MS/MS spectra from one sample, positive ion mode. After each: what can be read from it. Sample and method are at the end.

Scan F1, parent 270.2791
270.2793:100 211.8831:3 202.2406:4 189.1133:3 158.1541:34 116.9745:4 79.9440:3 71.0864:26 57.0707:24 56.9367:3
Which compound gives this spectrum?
Peaks explained: 158.1541 C9H20NO+, 71.0864 C5H11+, 57.0707 C4H9+. Ion C17H36NO+, likely [M+H]+ of C17H35NO; structure open. Estimated probability 0.96. Elutes at 2.7 min.
Candidates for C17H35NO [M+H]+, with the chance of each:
  N,N-bis(2-ethylhexyl)formamide, CCCCC(CC)CN(C=O)CC(CC)CCCC (0.18)
  N,N-dioctylformamide, CCCCCCCCN(C=O)CCCCCCCC (0.06)
  N-octylnonanamide, CCCCCCCCNC(=O)CCCCCCCC (0.04)
  none of these (0.72)

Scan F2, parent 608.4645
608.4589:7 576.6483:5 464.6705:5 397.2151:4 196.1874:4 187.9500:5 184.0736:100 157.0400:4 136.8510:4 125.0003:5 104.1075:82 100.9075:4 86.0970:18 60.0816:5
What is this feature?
Main product ions: 184.0736 C5H15NO4P+, 125.0003 C2H6O4P+, 104.1075 C5H14NO+, 86.0970 C5H12N+, 60.0816 C3H10N+. Level 3: LPC 24:0 | C32H66NO7P | [M+H]+. Elutes at 2.4 min.

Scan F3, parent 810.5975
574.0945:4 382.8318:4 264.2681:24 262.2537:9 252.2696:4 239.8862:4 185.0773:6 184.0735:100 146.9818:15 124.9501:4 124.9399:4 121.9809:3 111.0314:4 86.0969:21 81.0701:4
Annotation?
Fragment formulas: 262.2537 C18H32N+, 184.0735 C5H15NO4P+, 86.0969 C5H12N+. [M+H]+ of PC 38:4, C46H84NO8P. Estimated probability 0.94. Elutes at 3.1 min.

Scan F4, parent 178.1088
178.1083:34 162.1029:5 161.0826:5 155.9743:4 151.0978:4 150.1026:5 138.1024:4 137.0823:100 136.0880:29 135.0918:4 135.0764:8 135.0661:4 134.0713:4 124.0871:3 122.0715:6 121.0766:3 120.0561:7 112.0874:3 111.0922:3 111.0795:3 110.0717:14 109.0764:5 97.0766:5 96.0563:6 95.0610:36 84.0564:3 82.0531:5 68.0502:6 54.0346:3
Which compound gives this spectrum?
Peaks explained: 137.0823 C6H9N4+, 136.0880 C7H10N3+, 110.0717 C5H8N3+, 95.0610 C5H7N2+. The ion is C8H12N5+. Estimated probability 1.00. Elutes at 5.1 min.

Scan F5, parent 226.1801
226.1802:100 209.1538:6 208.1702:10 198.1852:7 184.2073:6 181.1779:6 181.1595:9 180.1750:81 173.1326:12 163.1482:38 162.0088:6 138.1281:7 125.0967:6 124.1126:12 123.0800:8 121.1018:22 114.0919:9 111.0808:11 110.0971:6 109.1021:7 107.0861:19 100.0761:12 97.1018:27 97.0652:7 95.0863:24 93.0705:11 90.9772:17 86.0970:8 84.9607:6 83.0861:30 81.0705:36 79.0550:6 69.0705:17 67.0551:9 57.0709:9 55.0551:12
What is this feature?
Peaks explained: 180.1750 C12H22N+, 163.1482 C12H19+, 83.0861 C6H11+, 81.0705 C6H9+. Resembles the [M+H-H2O]+ spectrum of FA 13:1;O2 (m/z 227.1642); the precursor differs by +HN -O. Ion formula C13H24NO2+. Most simply O replaced by NH (such as acid to amide), position undetermined. The link is tentative. Elutes at 2.2 min.

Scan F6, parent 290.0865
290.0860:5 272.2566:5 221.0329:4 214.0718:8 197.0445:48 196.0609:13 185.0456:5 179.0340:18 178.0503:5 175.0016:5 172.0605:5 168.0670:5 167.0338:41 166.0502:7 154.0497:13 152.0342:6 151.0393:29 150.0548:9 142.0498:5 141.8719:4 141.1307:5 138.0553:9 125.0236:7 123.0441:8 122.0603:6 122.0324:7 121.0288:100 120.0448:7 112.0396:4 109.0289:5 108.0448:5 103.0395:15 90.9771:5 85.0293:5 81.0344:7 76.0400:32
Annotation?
Main product ions: 197.0445 C9H9O5+, 167.0338 C8H7O4+, 121.0288 C7H5O2+. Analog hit: N-acetylneuraminate | CC(=O)NC1C(O)CC(O)(C(=O)O)OC1C(O)C(O)CO | [M+H-2H2O]+ | delta +15.9949 | +O. Ion formula C11H16NO8+. Reads as an extra oxygen (hydroxylated or oxidized form). Treat the relationship as a lead only. Elutes at 2.1 min.

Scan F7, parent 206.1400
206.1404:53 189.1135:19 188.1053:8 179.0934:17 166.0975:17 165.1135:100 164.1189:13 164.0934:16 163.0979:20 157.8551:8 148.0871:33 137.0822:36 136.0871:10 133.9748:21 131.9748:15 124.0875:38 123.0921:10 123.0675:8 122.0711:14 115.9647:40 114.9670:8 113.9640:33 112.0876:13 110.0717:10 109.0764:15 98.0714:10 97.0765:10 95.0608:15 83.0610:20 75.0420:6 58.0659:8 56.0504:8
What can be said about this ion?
The ion is C10H16N5+. This ion alone may not settle the call. Estimated probability 0.97. Elutes at 3.4 min.

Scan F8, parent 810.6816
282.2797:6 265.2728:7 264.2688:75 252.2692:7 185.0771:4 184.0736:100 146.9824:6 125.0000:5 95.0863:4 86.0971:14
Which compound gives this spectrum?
Fragments: 264.2688 C18H34N+, 252.2692 C17H34N+. Level 3: HexCer 18:1;O2/24:1 | C48H91NO8 | [M+H]+. Elutes at 2.8 min.

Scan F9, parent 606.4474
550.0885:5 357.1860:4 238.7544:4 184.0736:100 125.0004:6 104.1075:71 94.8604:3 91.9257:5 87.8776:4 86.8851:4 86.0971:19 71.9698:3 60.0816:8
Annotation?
Assigned ions: 184.0736 C5H15NO4P+, 104.1075 C5H14NO+. Lipid: LPC 24:1 (C32H64NO7P, [M+H]+). Elutes at 2.5 min.

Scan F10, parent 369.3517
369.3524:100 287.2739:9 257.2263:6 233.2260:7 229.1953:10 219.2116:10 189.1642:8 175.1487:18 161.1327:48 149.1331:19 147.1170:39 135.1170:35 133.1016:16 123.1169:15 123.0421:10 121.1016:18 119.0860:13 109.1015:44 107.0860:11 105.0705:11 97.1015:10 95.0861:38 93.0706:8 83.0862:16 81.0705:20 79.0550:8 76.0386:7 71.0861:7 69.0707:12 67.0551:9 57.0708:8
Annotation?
Peaks explained: 161.1327 C12H17+, 109.1015 C8H13+. The ion is C27H45+. Class: Steroids and steroid derivatives. Estimated probability 1.00. Elutes at 4.1 min.

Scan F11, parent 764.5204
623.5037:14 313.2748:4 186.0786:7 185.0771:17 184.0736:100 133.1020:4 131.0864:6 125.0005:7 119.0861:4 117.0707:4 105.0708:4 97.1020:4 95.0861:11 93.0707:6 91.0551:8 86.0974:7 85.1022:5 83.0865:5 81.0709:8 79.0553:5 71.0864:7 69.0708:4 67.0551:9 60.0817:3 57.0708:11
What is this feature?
Main product ions: 184.0736 C5H15NO4P+, 95.0861 C7H11+, 57.0708 C4H9+. The ion is C43H75NO8P+. Class: Glycerophospholipids. Estimated probability 0.95. Elutes at 2.6 min.

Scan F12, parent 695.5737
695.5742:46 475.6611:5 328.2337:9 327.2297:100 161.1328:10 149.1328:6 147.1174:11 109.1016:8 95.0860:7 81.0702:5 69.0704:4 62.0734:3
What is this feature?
Peaks explained: 327.2297 C20H32NaO2+, 161.1328 C12H17+, 147.1174 C11H15+, 109.1016 C8H13+. [M+Na]+ of CE 20:4, C47H76O2. Estimated probability 0.91. Elutes at 4.1 min.

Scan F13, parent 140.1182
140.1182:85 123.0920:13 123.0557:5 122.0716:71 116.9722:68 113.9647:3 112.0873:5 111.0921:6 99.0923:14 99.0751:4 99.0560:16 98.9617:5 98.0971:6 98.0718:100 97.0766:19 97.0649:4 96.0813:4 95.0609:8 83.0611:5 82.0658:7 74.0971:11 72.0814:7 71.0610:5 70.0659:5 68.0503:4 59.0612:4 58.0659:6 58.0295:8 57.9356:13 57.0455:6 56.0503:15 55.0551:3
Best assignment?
Fragments: 123.0920 C7H11N2+, 99.0923 C5H11N2+, 98.0718 C4H8N3+, 97.0766 C5H9N2+, 74.0971 C4H12N+, 56.0503 C3H6N+. The ion is C7H14N3+. Estimated probability 0.99. Elutes at 3.0 min.

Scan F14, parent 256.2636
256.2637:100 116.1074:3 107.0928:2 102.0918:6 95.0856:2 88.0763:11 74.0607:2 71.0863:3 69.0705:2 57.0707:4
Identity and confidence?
Fragments: 116.1074 C6H14NO+, 102.0918 C5H12NO+, 88.0763 C4H10NO+, 71.0863 C5H11+, 69.0705 C5H9+, 57.0707 C4H9+. C16H33NO, seen as [M+H]+. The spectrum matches Palmitamide, C(CCCCCC)CCCCCCCCC(N)=O (MSI level 2). Chain isomers are possible. Class: Fatty Acyls. Elutes at 2.8 min.

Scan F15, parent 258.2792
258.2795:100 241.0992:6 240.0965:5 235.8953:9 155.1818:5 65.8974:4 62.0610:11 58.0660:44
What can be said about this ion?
Peaks explained: 62.0610 C2H8NO+, 58.0660 C3H8N+. The ion is C16H36NO+. Estimated probability 0.97. Elutes at 2.4 min.

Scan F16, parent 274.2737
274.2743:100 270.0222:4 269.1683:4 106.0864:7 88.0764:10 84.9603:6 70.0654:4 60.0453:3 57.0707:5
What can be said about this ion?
Fragments: 106.0864 C4H12NO2+, 88.0764 C4H10NO+. The ion is C16H36NO2+. Estimated probability 1.00. Elutes at 2.3 min.
Candidates, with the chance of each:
  Palmitic acid, CCCCCCCCCCCCCCCC(=O)O as [M+NH4]+ (0.30)
  Lauryldiethanolamine, CCCCCCCCCCCCN(CCO)CCO as [M+H]+ (0.27)
  Methyl pentadecanoate, CCCCCCCCCCCCCCC(=O)OC as [M+NH4]+ (0.04)
  none of these (0.39)

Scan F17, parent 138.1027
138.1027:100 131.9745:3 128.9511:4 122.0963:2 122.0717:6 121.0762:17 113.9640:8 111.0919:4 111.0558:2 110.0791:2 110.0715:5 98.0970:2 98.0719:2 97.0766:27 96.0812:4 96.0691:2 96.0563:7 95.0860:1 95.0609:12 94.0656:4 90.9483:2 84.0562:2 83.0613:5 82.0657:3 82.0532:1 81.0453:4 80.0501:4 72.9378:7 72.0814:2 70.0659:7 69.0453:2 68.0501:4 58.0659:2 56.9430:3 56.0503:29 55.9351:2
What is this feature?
Peaks explained: 97.0766 C5H9N2+, 56.0503 C3H6N+. The ion is C7H12N3+. Estimated probability 1.00. Elutes at 3.3 min.

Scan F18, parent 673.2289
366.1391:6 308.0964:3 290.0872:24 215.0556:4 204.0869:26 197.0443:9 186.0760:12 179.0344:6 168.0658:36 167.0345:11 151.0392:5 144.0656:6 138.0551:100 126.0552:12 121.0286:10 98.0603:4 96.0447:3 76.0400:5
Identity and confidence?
Peaks explained: 168.0658 C8H10NO3+, 138.0551 C7H8NO2+. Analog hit: 6'-SLN | CC(=O)NC1C(O)OC(CO)C(OC2OC(COC3(C(=O)O)CC(O)C(NC(C)=O)C(C(O)C(O)CO)O3)C(O)C(O)C2O)C1O | [M+H-H2O]+ | delta +15.9949 | +O. Ion formula C25H41N2O19+. Suggests an extra oxygen (hydroxylated or oxidized form). Elutes at 2.1 min.

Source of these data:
Acquired on: Q Exactive
Run type: blank
Method: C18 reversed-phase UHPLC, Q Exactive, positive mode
Data set: Lab Serum Samples - No Phree Kit 020520
